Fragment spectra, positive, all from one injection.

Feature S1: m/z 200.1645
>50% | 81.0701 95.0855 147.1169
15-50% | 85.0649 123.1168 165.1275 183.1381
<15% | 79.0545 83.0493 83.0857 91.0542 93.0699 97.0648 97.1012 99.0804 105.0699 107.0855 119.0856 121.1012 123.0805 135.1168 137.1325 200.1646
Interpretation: Ion formula C11H22NO2+; adduct and structure open. Confidence 0.96. tR 7.7 min.
Peak assignments: 79.0545 C6H7+ (C5H15NO2 lost) | 81.0701 C6H9+ (C5H13NO2 lost) | 83.0857 C6H11+ (C5H11NO2 lost) | 85.0649 C5H9O+ (C6H13NO lost) | 91.0542 C7H7+ (C4H15NO2 lost) | 93.0699 C7H9+ (C4H13NO2 lost) | 95.0855 C7H11+ (C4H11NO2 lost) | 97.0648 C6H9O+ (C5H13NO lost) | 99.0804 C6H11O+ (C5H11NO lost) | 105.0699 C8H9+ (C3H13NO2 lost) | 107.0855 C8H11+ (C3H11NO2 lost) | 119.0856 C9H11+ (C2H11NO2 lost) | 121.1012 C9H13+ (C2H9NO2 lost) | 123.1168 C9H15+ (C2H7NO2 lost) | 137.1325 C10H17+ (CH5NO2 lost) | 147.1169 C11H15+ (2 H2O + NH3 lost) | 165.1275 C11H17O+ (H2O + NH3 lost) | 183.1381 C11H19O2+ (NH3 lost) | 200.1646 C11H22NO2+ precursor

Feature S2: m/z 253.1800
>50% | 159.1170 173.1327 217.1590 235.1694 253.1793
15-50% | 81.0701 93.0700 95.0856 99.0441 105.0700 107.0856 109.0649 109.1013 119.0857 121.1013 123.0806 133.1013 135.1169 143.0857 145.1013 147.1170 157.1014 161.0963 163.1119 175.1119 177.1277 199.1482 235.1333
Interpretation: C15H25O3+; most likely C15H24O3 as [M+H]+. No structure assigned. Confidence 0.83. tR 7.8 min.
Peak assignments: 81.0701 C6H9+ (C9H16O3 lost) | 93.0700 C7H9+ (C8H16O3 lost) | 95.0856 C7H11+ (C8H14O3 lost) | 99.0441 C5H7O2+ (C10H18O lost) | 105.0700 C8H9+ (C7H16O3 lost) | 107.0856 C8H11+ (C7H14O3 lost) | 109.0649 C7H9O+ (C8H16O2 lost) | 109.1013 C8H13+ (C7H12O3 lost) | 119.0857 C9H11+ (C6H14O3 lost) | 121.1013 C9H13+ (C6H12O3 lost) | 133.1013 C10H13+ (C5H12O3 lost) | 135.1169 C10H15+ (C5H10O3 lost) | 147.1170 C11H15+ (C4H10O3 lost) | 157.1014 C12H13+ (C3H12O3 lost) | 159.1170 C12H15+ (C3H10O3 lost) | 163.1119 C11H15O+ (C4H10O2 lost) | 173.1327 C13H17+ (C2H8O3 lost) | 175.1119 C12H15O+ (C3H10O2 lost) | 177.1277 C12H17O+ (C3H8O2 lost) | 199.1482 C15H19+ (3 H2O lost) | 217.1590 C15H21O+ (2 H2O lost) | 235.1694 C15H23O2+ (H2O lost) | 253.1793 C15H25O3+ precursor

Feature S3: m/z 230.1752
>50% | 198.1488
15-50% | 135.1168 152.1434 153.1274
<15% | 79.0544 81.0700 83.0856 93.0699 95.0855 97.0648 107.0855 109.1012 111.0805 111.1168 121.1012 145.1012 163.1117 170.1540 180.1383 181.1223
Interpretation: C12H24NO3+; most likely C12H23NO3 as [M+H]+. No structure assigned. Confidence 1.00. tR 7.5 min.
Peak assignments: 81.0700 C6H9+ (C6H15NO3 lost) | 93.0699 C7H9+ (C5H15NO3 lost) | 97.0648 C6H9O+ (C6H15NO2 lost) | 107.0855 C8H11+ (C4H13NO3 lost) | 135.1168 C10H15+ (C2H9NO3 lost) | 152.1434 C10H18N+ (C2H6O3 lost) | 153.1274 C10H17O+ (C2H7NO2 lost) | 163.1117 C11H15O+ (CH9NO2 lost) | 170.1540 C10H20NO+ (C2H4O2 lost) | 180.1383 C11H18NO+ (CH6O2 lost) | 198.1488 C11H20NO2+ (CH4O lost)

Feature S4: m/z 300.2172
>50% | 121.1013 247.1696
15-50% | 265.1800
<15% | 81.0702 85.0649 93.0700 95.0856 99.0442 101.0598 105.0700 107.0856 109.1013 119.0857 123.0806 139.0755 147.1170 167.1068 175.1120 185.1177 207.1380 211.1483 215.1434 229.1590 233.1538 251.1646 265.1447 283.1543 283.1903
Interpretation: Ion formula C16H30NO4+; adduct and structure open. Confidence 1.00. tR 7.8 min.
Peak assignments: 81.0702 C6H9+ | 85.0649 C5H9O+ | 93.0700 C7H9+ | 95.0856 C7H11+ | 99.0442 C5H7O2+ | 101.0598 C5H9O2+ (C11H21NO2 lost) | 105.0700 C8H9+ (C8H21NO4 lost) | 107.0856 C8H11+ (C8H19NO4 lost) | 109.1013 C8H13+ (C8H17NO4 lost) | 119.0857 C9H11+ (C7H19NO4 lost) | 121.1013 C9H13+ (C7H17NO4 lost) | 139.0755 C8H11O2+ (C8H19NO2 lost) | 147.1170 C11H15+ (C5H15NO4 lost) | 167.1068 C10H15O2+ (C6H15NO2 lost) | 185.1177 C10H17O3+ (C6H13NO lost) | 207.1380 C13H19O2+ (C3H11NO2 lost) | 211.1483 C16H19+ (H11NO4 lost) | 229.1590 C16H21O+ (H9NO3 lost) | 233.1538 C15H21O2+ (CH9NO2 lost) | 247.1696 C16H23O2+ (2 H2O + NH3 lost) | 251.1646 C15H23O3+ (CH7NO lost) | 265.1800 C16H25O3+ (H2O + NH3 lost) | 283.1903 C16H27O4+ (NH3 lost)

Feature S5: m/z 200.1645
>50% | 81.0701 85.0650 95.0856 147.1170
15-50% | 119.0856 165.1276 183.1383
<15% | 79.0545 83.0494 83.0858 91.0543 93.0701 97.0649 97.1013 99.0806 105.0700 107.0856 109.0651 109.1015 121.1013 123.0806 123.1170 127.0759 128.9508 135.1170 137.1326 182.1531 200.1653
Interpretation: Ion formula C11H22NO2+; adduct and structure open. Confidence 0.96. tR 7.8 min.
Peak assignments: 79.0545 C6H7+ (C5H15NO2 lost) | 81.0701 C6H9+ (C5H13NO2 lost) | 83.0858 C6H11+ (C5H11NO2 lost) | 85.0650 C5H9O+ (C6H13NO lost) | 91.0543 C7H7+ (C4H15NO2 lost) | 93.0701 C7H9+ (C4H13NO2 lost) | 95.0856 C7H11+ (C4H11NO2 lost) | 97.0649 C6H9O+ (C5H13NO lost) | 99.0806 C6H11O+ (C5H11NO lost) | 105.0700 C8H9+ (C3H13NO2 lost) | 107.0856 C8H11+ (C3H11NO2 lost) | 119.0856 C9H11+ (C2H11NO2 lost) | 121.1013 C9H13+ (C2H9NO2 lost) | 123.1170 C9H15+ (C2H7NO2 lost) | 137.1326 C10H17+ (CH5NO2 lost) | 147.1170 C11H15+ (2 H2O + NH3 lost) | 165.1276 C11H17O+ (H2O + NH3 lost) | 183.1383 C11H19O2+ (NH3 lost) | 200.1653 C11H22NO2+ precursor

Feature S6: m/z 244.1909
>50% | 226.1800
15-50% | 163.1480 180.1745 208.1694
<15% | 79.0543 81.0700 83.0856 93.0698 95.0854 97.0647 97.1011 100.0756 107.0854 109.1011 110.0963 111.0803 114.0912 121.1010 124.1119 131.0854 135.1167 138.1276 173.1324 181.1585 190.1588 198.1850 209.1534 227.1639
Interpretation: C13H26NO3+; most likely C13H25NO3 as [M+H]+. No structure assigned. Confidence 0.99. tR 7.4 min.
Possible structures for C13H25NO3 [M+H]+ (probability): 13-amino-13-oxotridecanoic acid, NC(=O)CCCCCCCCCCCC(=O)O (in silico): 0.21 | other: 0.79
Peak assignments: 81.0700 C6H9+ (C7H17NO3 lost) | 83.0856 C6H11+ (C7H15NO3 lost) | 93.0698 C7H9+ (C6H17NO3 lost) | 95.0854 C7H11+ (C6H15NO3 lost) | 97.1011 C7H13+ (C6H13NO3 lost) | 107.0854 C8H11+ (C5H15NO3 lost) | 121.1010 C9H13+ (C4H13NO3 lost) | 163.1480 C12H19+ (CH7NO3 lost) | 173.1324 C13H17+ (H9NO3 lost) | 180.1745 C12H22N+ (CH2O2 + H2O lost) | 181.1585 C12H21O+ (CH5NO2 lost) | 198.1850 C12H24NO+ (CH2O2 lost) | 208.1694 C13H22NO+ (2 H2O lost) | 226.1800 C13H24NO2+ (H2O lost)

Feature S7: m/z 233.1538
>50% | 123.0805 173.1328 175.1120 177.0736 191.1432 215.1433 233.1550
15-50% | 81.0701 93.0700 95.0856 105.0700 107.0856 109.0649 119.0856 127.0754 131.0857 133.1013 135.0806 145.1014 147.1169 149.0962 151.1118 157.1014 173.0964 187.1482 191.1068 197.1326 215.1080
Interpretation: Ion formula C15H21O2+; adduct and structure open. Confidence 1.00. tR 7.8 min.
Peak assignments: 81.0701 C6H9+ (C9H12O2 lost) | 93.0700 C7H9+ (C8H12O2 lost) | 95.0856 C7H11+ (C8H10O2 lost) | 105.0700 C8H9+ (C7H12O2 lost) | 107.0856 C8H11+ (C7H10O2 lost) | 109.0649 C7H9O+ (C8H12O lost) | 119.0856 C9H11+ (C6H10O2 lost) | 127.0754 C7H11O2+ (C8H10 lost) | 131.0857 C10H11+ (C5H10O2 lost) | 133.1013 C10H13+ (C5H8O2 lost) | 135.0806 C9H11O+ (C6H10O lost) | 145.1014 C11H13+ (C4H8O2 lost) | 147.1169 C11H15+ (C4H6O2 lost) | 149.0962 C10H13O+ (C5H8O lost) | 151.1118 C10H15O+ (C5H6O lost) | 157.1014 C12H13+ (C3H8O2 lost) | 173.0964 C12H13O+ (C3H8O lost) | 173.1328 C13H17+ (C2H4O2 lost) | 175.1120 C12H15O+ (C3H6O lost) | 187.1482 C14H19+ (CH2O2 lost) | 191.1068 C12H15O2+ (C3H6 lost) | 191.1432 C13H19O+ (C2H2O lost) | 197.1326 C15H17+ (2 H2O lost) | 215.1433 C15H19O+ (H2O lost) | 233.1550 C15H21O2+ precursor

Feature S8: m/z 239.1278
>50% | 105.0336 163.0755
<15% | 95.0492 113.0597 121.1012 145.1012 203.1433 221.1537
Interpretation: C13H19O4+; most likely C13H18O4 as [M+H]+. No structure assigned. Class: Benzene and substituted derivatives. Confidence 0.99. tR 7.6 min.
Peak assignments: 95.0492 C6H7O+ (C7H12O3 lost) | 105.0336 C7H5O+ (C6H14O3 lost) | 113.0597 C6H9O2+ (C7H10O2 lost) | 163.0755 C10H11O2+ (C3H8O2 lost)

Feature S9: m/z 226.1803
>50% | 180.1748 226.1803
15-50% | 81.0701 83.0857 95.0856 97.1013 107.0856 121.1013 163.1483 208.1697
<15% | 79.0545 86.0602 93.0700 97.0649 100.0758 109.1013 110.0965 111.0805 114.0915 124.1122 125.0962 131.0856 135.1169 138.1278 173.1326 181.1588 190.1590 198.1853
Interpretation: Level 3: related to the [M+H-H2O]+ ion of Brassylic acid, O=C(O)CCCCCCCCCCCC(=O)O, with +HN -O (-0.9840 Da). Ion formula C13H24NO2+. Reads as O replaced by NH (such as acid to amide). The formula is firmer than the structure. Co-elutes with S6, which gives this ion as a fragment: possibly formed in the source. tR 7.4 min.
Peak assignments: 79.0545 C6H7+ (C7H17NO2 lost) | 81.0701 C6H9+ (C7H15NO2 lost) | 83.0857 C6H11+ (C7H13NO2 lost) | 93.0700 C7H9+ (C6H15NO2 lost) | 95.0856 C7H11+ (C6H13NO2 lost) | 97.0649 C6H9O+ (C7H15NO lost) | 97.1013 C7H13+ (C6H11NO2 lost) | 100.0758 C5H10NO+ (C8H14O lost) | 107.0856 C8H11+ (C5H13NO2 lost) | 109.1013 C8H13+ (C5H11NO2 lost) | 110.0965 C7H12N+ (C6H12O2 lost) | 111.0805 C7H11O+ (C6H13NO lost) | 114.0915 C6H12NO+ (C7H12O lost) | 121.1013 C9H13+ (C4H11NO2 lost) | 124.1122 C8H14N+ (C5H10O2 lost) | 125.0962 C8H13O+ (C5H11NO lost) | 131.0856 C10H11+ (C3H13NO2 lost) | 135.1169 C10H15+ (C3H9NO2 lost) | 138.1278 C9H16N+ (C4H8O2 lost) | 163.1483 C12H19+ (CH5NO2 lost) | 173.1326 C13H17+ (2 H2O + NH3 lost) | 180.1748 C12H22N+ (CH2O2 lost) | 181.1588 C12H21O+ (CH3NO lost) | 190.1590 C13H20N+ (2 H2O lost) | 208.1697 C13H22NO+ (H2O lost) | 226.1803 C13H24NO2+ precursor

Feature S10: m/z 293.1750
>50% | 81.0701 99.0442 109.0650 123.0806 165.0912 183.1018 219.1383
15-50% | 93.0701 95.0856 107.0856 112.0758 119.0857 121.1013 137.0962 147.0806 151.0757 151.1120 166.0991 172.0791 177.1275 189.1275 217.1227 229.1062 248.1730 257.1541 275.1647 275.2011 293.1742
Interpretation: Ion formula C17H25O4+; adduct and structure open. Confidence 1.00. tR 7.6 min.
Peak assignments: 81.0701 C6H9+ | 93.0701 C7H9+ | 95.0856 C7H11+ (C10H14O4 lost) | 99.0442 C5H7O2+ (C12H18O2 lost) | 107.0856 C8H11+ (C9H14O4 lost) | 109.0650 C7H9O+ (C10H16O3 lost) | 119.0857 C9H11+ (C8H14O4 lost) | 121.1013 C9H13+ (C8H12O4 lost) | 137.0962 C9H13O+ (C8H12O3 lost) | 147.0806 C10H11O+ (C7H14O3 lost) | 151.0757 C9H11O2+ (C8H14O2 lost) | 151.1120 C10H15O+ (C7H10O3 lost) | 165.0912 C10H13O2+ (C7H12O2 lost) | 166.0991 C10H14O2+• | 177.1275 C12H17O+ (C5H8O3 lost) | 183.1018 C10H15O3+ (C7H10O lost) | 189.1275 C13H17O+ (C4H8O3 lost) | 217.1227 C14H17O2+ (C3H8O2 lost) | 219.1383 C14H19O2+ (C3H6O2 lost) | 257.1541 C17H21O2+ (2 H2O lost) | 275.1647 C17H23O3+ (H2O lost) | 293.1742 C17H25O4+ precursor

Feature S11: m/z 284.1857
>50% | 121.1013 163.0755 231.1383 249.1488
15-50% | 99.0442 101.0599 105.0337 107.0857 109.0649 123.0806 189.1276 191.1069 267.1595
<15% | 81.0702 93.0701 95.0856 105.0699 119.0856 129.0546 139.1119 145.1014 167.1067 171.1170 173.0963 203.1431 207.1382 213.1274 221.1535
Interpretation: C15H26NO4+; most likely C15H22O4 as [M+NH4]+. No structure assigned. Confidence 0.99. tR 7.5 min.
Peak assignments: 81.0702 C6H9+ | 93.0701 C7H9+ (C8H17NO4 lost) | 95.0856 C7H11+ (C8H15NO4 lost) | 99.0442 C5H7O2+ (C10H19NO2 lost) | 101.0599 C5H9O2+ (C10H17NO2 lost) | 105.0337 C7H5O+ (C8H21NO3 lost) | 105.0699 C8H9+ (C7H17NO4 lost) | 107.0857 C8H11+ (C7H15NO4 lost) | 109.0649 C7H9O+ (C8H17NO3 lost) | 119.0856 C9H11+ (C6H15NO4 lost) | 121.1013 C9H13+ (C6H13NO4 lost) | 129.0546 C6H9O3+ (C9H17NO lost) | 139.1119 C9H15O+ (C6H11NO3 lost) | 145.1014 C11H13+ (C4H13NO4 lost) | 167.1067 C10H15O2+ (C5H11NO2 lost) | 171.1170 C13H15+ (C2H11NO4 lost) | 173.0963 C12H13O+ (C3H13NO3 lost) | 189.1276 C13H17O+ (C2H9NO3 lost) | 191.1069 C12H15O2+ (C3H11NO2 lost) | 203.1431 C14H19O+ (CH7NO3 lost) | 207.1382 C13H19O2+ (C2H7NO2 lost) | 213.1274 C15H17O+ (H9NO3 lost) | 221.1535 C14H21O2+ (CH5NO2 lost) | 231.1383 C15H19O2+ (2 H2O + NH3 lost) | 249.1488 C15H21O3+ (H2O + NH3 lost) | 267.1595 C15H23O4+ (NH3 lost)

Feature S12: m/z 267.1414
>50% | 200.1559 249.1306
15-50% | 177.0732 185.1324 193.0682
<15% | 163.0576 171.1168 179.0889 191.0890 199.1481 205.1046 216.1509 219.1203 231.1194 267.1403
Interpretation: Ion formula C15H23O2S+; adduct and structure open. Confidence 0.97. tR 7.9 min.
Peak assignments: 163.0576 C10H11S+ (C5H12O2 lost) | 171.1168 C13H15+ (C2H8O2S lost) | 177.0732 C11H13S+ (C4H10O2 lost) | 185.1324 C14H17+ (CH6O2S lost) | 191.0890 C12H15S+ (C3H8O2 lost) | 193.0682 C11H13OS+ (C4H10O lost) | 200.1559 C15H20+• | 205.1046 C13H17S+ (C2H6O2 lost) | 219.1203 C14H19S+ (CH4O2 lost) | 249.1306 C15H21OS+ (H2O lost) | 267.1403 C15H23O2S+ precursor

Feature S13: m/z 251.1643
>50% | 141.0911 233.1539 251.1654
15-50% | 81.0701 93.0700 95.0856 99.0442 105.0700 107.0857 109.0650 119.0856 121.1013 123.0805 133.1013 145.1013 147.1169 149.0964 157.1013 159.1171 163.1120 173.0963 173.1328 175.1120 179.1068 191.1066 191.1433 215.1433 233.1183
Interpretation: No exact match. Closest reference: artemisinin, CC1CCC2C(C)C(=O)OC3OC4(C)CCC1C32OO4 ([M+H-H2O]+ 265.1434), shifted by -13.9793 (+H2 -O). That gives C15H23O3+. Treat the relationship as a lead only. tR 7.6 min.
Peak assignments: 81.0701 C6H9+ (C9H14O3 lost) | 93.0700 C7H9+ (C8H14O3 lost) | 95.0856 C7H11+ (C8H12O3 lost) | 105.0700 C8H9+ (C7H14O3 lost) | 107.0857 C8H11+ (C7H12O3 lost) | 109.0650 C7H9O+ (C8H14O2 lost) | 119.0856 C9H11+ (C6H12O3 lost) | 121.1013 C9H13+ (C6H10O3 lost) | 133.1013 C10H13+ (C5H10O3 lost) | 145.1013 C11H13+ (C4H10O3 lost) | 147.1169 C11H15+ (C4H8O3 lost) | 149.0964 C10H13O+ (C5H10O2 lost) | 159.1171 C12H15+ (C3H8O3 lost) | 163.1120 C11H15O+ (C4H8O2 lost) | 173.0963 C12H13O+ (C3H10O2 lost) | 173.1328 C13H17+ (C2H6O3 lost) | 175.1120 C12H15O+ (C3H8O2 lost) | 179.1068 C11H15O2+ (C4H8O lost) | 191.1066 C12H15O2+ (C3H8O lost) | 191.1433 C13H19O+ (C2H4O2 lost) | 215.1433 C15H19O+ (2 H2O lost) | 233.1539 C15H21O2+ (H2O lost) | 251.1654 C15H23O3+ precursor

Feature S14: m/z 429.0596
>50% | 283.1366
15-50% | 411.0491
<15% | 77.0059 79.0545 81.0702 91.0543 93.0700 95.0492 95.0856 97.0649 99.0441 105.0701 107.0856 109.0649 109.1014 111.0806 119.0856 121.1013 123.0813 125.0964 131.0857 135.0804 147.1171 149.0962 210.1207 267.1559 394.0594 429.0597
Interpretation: Best formula C24H17BrN2O as [M+H]+; not identified further. tR 7.8 min.
Peak assignments: 79.0545 C6H7+ | 81.0702 C6H9+ | 91.0543 C7H7+ | 93.0700 C7H9+ | 95.0492 C6H7O+ | 97.0649 C6H9O+ | 105.0701 C8H9+ | 107.0856 C8H11+ | 109.0649 C7H9O+ | 119.0856 C9H11+ | 131.0857 C10H11+ | 283.1366 C21H17N+• | 411.0491 C24H16BrN2+ (H2O lost) | 429.0597 C24H18BrN2O+ precursor

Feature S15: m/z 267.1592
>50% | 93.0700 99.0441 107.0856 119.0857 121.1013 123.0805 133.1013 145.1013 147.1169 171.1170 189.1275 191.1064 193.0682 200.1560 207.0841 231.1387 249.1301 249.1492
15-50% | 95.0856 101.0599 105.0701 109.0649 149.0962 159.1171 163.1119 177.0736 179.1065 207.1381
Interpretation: Ion formula C15H23O4+; adduct and structure open. Confidence 1.00. tR 7.7 min.
Possible structures (probability): CC1=COC2OC3(C)CCC4C(C)CCC1C24OO3 as [M+H]+: 0.40 | Dihydroartemisinin, CC1CCC2C(C)C(O)OC3OC4(C)CCC1C32OO4 as [M+H-H2O]+: 0.08 | CC1CC2(O)OOC(C)(C)C2=CC23OC2(C)CCC13 as [M+H]+: 0.05 | other: 0.47
Peak assignments: 93.0700 C7H9+ (C8H14O4 lost) | 95.0856 C7H11+ (C8H12O4 lost) | 99.0441 C5H7O2+ (C10H16O2 lost) | 101.0599 C5H9O2+ (C10H14O2 lost) | 105.0701 C8H9+ (C7H14O4 lost) | 107.0856 C8H11+ (C7H12O4 lost) | 109.0649 C7H9O+ (C8H14O3 lost) | 119.0857 C9H11+ (C6H12O4 lost) | 121.1013 C9H13+ (C6H10O4 lost) | 133.1013 C10H13+ (C5H10O4 lost) | 145.1013 C11H13+ (C4H10O4 lost) | 147.1169 C11H15+ (C4H8O4 lost) | 149.0962 C10H13O+ (C5H10O3 lost) | 159.1171 C12H15+ (C3H8O4 lost) | 163.1119 C11H15O+ (C4H8O3 lost) | 171.1170 C13H15+ (C2H8O4 lost) | 179.1065 C11H15O2+ (C4H8O2 lost) | 189.1275 C13H17O+ (C2H6O3 lost) | 191.1064 C12H15O2+ (C3H8O2 lost) | 207.1381 C13H19O2+ (C2H4O2 lost) | 231.1387 C15H19O2+ (2 H2O lost) | 249.1492 C15H21O3+ (H2O lost)

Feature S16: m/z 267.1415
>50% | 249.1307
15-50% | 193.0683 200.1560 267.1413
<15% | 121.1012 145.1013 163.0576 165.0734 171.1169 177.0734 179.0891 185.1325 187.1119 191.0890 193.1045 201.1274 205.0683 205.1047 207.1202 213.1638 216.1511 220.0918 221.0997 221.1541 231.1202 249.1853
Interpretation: Ion formula C15H23O2S+; adduct and structure open. Confidence 0.91. tR 7.6 min.
Peak assignments: 165.0734 C10H13S+ (C5H10O2 lost) | 171.1169 C13H15+ (C2H8O2S lost) | 177.0734 C11H13S+ (C4H10O2 lost) | 179.0891 C11H15S+ (C4H8O2 lost) | 191.0890 C12H15S+ (C3H8O2 lost) | 193.0683 C11H13OS+ (C4H10O lost) | 193.1045 C12H17S+ (C3H6O2 lost) | 200.1560 C15H20+• | 216.1511 C15H20O+• | 221.0997 C13H17OS+ (C2H6O lost) | 231.1202 C15H19S+ (2 H2O lost) | 249.1307 C15H21OS+ (H2O lost) | 267.1413 C15H23O2S+ precursor

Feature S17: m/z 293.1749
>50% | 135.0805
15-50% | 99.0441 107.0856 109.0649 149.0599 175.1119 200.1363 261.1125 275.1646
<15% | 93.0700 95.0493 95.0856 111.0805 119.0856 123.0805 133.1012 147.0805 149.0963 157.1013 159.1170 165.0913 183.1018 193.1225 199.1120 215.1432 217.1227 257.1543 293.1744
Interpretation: Ion formula C17H25O4+; adduct and structure open. Confidence 1.00. tR 7.8 min.
Peak assignments: 93.0700 C7H9+ | 95.0493 C6H7O+ (C11H18O3 lost) | 95.0856 C7H11+ (C10H14O4 lost) | 99.0441 C5H7O2+ (C12H18O2 lost) | 107.0856 C8H11+ (C9H14O4 lost) | 109.0649 C7H9O+ (C10H16O3 lost) | 111.0805 C7H11O+ (C10H14O3 lost) | 119.0856 C9H11+ (C8H14O4 lost) | 133.1012 C10H13+ (C7H12O4 lost) | 135.0805 C9H11O+ (C8H14O3 lost) | 147.0805 C10H11O+ (C7H14O3 lost) | 149.0599 C9H9O2+ (C8H16O2 lost) | 149.0963 C10H13O+ (C7H12O3 lost) | 157.1013 C12H13+ (C5H12O4 lost) | 159.1170 C12H15+ (C5H10O4 lost) | 165.0913 C10H13O2+ (C7H12O2 lost) | 175.1119 C12H15O+ (C5H10O3 lost) | 183.1018 C10H15O3+ (C7H10O lost) | 193.1225 C12H17O2+ (C5H8O2 lost) | 199.1120 C14H15O+ (C3H10O3 lost) | 215.1432 C15H19O+ (C2H6O3 lost) | 217.1227 C14H17O2+ (C3H8O2 lost) | 257.1543 C17H21O2+ (2 H2O lost) | 275.1646 C17H23O3+ (H2O lost) | 293.1744 C17H25O4+ precursor

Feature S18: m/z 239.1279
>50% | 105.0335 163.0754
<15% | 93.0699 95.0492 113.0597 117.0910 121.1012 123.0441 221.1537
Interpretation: C13H19O4+; most likely C13H18O4 as [M+H]+. No structure assigned. Confidence 0.99. tR 7.7 min.
Peak assignments: 95.0492 C6H7O+ (C7H12O3 lost) | 105.0335 C7H5O+ (C6H14O3 lost) | 113.0597 C6H9O2+ (C7H10O2 lost) | 163.0754 C10H11O2+ (C3H8O2 lost)

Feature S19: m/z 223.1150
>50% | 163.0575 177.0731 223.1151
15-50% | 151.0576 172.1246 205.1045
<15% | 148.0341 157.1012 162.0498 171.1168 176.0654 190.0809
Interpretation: C13H19OS+; most likely C13H18OS as [M+H]+. No structure assigned. Confidence 0.92. tR 8.0 min.
Peak assignments: 151.0576 C9H11S+ (C4H8O lost) | 157.1012 C12H13+ (CH6OS lost) | 163.0575 C10H11S+ (C3H8O lost) | 172.1246 C13H16+• | 176.0654 C11H12S+• | 177.0731 C11H13S+ (C2H6O lost) | 205.1045 C13H17S+ (H2O lost) | 223.1151 C13H19OS+ precursor

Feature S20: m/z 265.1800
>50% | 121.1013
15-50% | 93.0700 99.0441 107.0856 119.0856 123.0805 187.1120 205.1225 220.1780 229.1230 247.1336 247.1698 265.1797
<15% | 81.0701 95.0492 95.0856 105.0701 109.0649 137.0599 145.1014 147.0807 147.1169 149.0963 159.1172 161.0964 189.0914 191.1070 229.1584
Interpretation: Ion formula C16H25O3+; adduct and structure open. Confidence 1.00. tR 7.8 min.
Peak assignments: 81.0701 C6H9+ (C10H16O3 lost) | 93.0700 C7H9+ (C9H16O3 lost) | 95.0492 C6H7O+ (C10H18O2 lost) | 95.0856 C7H11+ (C9H14O3 lost) | 99.0441 C5H7O2+ (C11H18O lost) | 105.0701 C8H9+ (C8H16O3 lost) | 107.0856 C8H11+ (C8H14O3 lost) | 109.0649 C7H9O+ (C9H16O2 lost) | 119.0856 C9H11+ (C7H14O3 lost) | 121.1013 C9H13+ (C7H12O3 lost) | 137.0599 C8H9O2+ (C8H16O lost) | 145.1014 C11H13+ (C5H12O3 lost) | 147.0807 C10H11O+ (C6H14O2 lost) | 147.1169 C11H15+ (C5H10O3 lost) | 149.0963 C10H13O+ (C6H12O2 lost) | 159.1172 C12H15+ (C4H10O3 lost) | 161.0964 C11H13O+ (C5H12O2 lost) | 187.1120 C13H15O+ (C3H10O2 lost) | 191.1070 C12H15O2+ (C4H10O lost) | 205.1225 C13H17O2+ (C3H8O lost) | 229.1584 C16H21O+ (2 H2O lost) | 247.1698 C16H23O2+ (H2O lost) | 265.1797 C16H25O3+ precursor

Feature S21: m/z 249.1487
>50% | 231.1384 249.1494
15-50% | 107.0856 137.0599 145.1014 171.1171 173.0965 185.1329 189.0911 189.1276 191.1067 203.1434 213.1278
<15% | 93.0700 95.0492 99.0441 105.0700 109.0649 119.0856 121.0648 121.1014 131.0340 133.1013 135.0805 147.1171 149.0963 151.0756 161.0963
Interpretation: Ion formula C15H21O3+; adduct and structure open. Confidence 1.00. tR 7.9 min.
Peak assignments: 93.0700 C7H9+ (C8H12O3 lost) | 95.0492 C6H7O+ (C9H14O2 lost) | 99.0441 C5H7O2+ (C10H14O lost) | 105.0700 C8H9+ (C7H12O3 lost) | 107.0856 C8H11+ (C7H10O3 lost) | 109.0649 C7H9O+ (C8H12O2 lost) | 119.0856 C9H11+ (C6H10O3 lost) | 121.0648 C8H9O+ (C7H12O2 lost) | 121.1014 C9H13+ (C6H8O3 lost) | 133.1013 C10H13+ (C5H8O3 lost) | 135.0805 C9H11O+ (C6H10O2 lost) | 137.0599 C8H9O2+ (C7H12O lost) | 145.1014 C11H13+ (C4H8O3 lost) | 147.1171 C11H15+ (C4H6O3 lost) | 149.0963 C10H13O+ (C5H8O2 lost) | 151.0756 C9H11O2+ (C6H10O lost) | 161.0963 C11H13O+ (C4H8O2 lost) | 171.1171 C13H15+ (C2H6O3 lost) | 173.0965 C12H13O+ (C3H8O2 lost) | 185.1329 C14H17+ (CH2O2 + H2O lost) | 189.0911 C12H13O2+ (C3H8O lost) | 189.1276 C13H17O+ (C2H4O2 lost) | 191.1067 C12H15O2+ (C3H6O lost) | 203.1434 C14H19O+ (CH2O2 lost) | 213.1278 C15H17O+ (2 H2O lost) | 231.1384 C15H19O2+ (H2O lost) | 249.1494 C15H21O3+ precursor

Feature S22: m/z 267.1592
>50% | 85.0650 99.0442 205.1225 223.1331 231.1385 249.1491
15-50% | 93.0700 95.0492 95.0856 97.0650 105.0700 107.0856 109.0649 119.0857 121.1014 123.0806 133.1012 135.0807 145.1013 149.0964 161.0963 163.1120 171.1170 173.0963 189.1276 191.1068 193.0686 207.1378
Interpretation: Ion formula C15H23O4+; adduct and structure open. Confidence 1.00. tR 7.8 min.
Peak assignments: 85.0650 C5H9O+ (C10H14O3 lost) | 93.0700 C7H9+ (C8H14O4 lost) | 95.0492 C6H7O+ (C9H16O3 lost) | 95.0856 C7H11+ (C8H12O4 lost) | 97.0650 C6H9O+ (C9H14O3 lost) | 99.0442 C5H7O2+ (C10H16O2 lost) | 105.0700 C8H9+ (C7H14O4 lost) | 107.0856 C8H11+ (C7H12O4 lost) | 109.0649 C7H9O+ (C8H14O3 lost) | 119.0857 C9H11+ (C6H12O4 lost) | 121.1014 C9H13+ (C6H10O4 lost) | 133.1012 C10H13+ (C5H10O4 lost) | 135.0807 C9H11O+ (C6H12O3 lost) | 145.1013 C11H13+ (C4H10O4 lost) | 149.0964 C10H13O+ (C5H10O3 lost) | 161.0963 C11H13O+ (C4H10O3 lost) | 163.1120 C11H15O+ (C4H8O3 lost) | 171.1170 C13H15+ (C2H8O4 lost) | 173.0963 C12H13O+ (C3H10O3 lost) | 189.1276 C13H17O+ (C2H6O3 lost) | 191.1068 C12H15O2+ (C3H8O2 lost) | 205.1225 C13H17O2+ (C2H6O2 lost) | 207.1378 C13H19O2+ (C2H4O2 lost) | 223.1331 C13H19O3+ (C2H4O lost) | 231.1385 C15H19O2+ (2 H2O lost) | 249.1491 C15H21O3+ (H2O lost)

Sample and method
Source given for the study: environmental samples
Acquired on: Q Exactive
Study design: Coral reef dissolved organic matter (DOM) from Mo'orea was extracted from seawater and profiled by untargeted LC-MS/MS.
Setting: coral reef, Mo'orea
Material: seawater DOM (PPL extract)
Method: Q Exactive LC-MS/MS, PPL extract
Project: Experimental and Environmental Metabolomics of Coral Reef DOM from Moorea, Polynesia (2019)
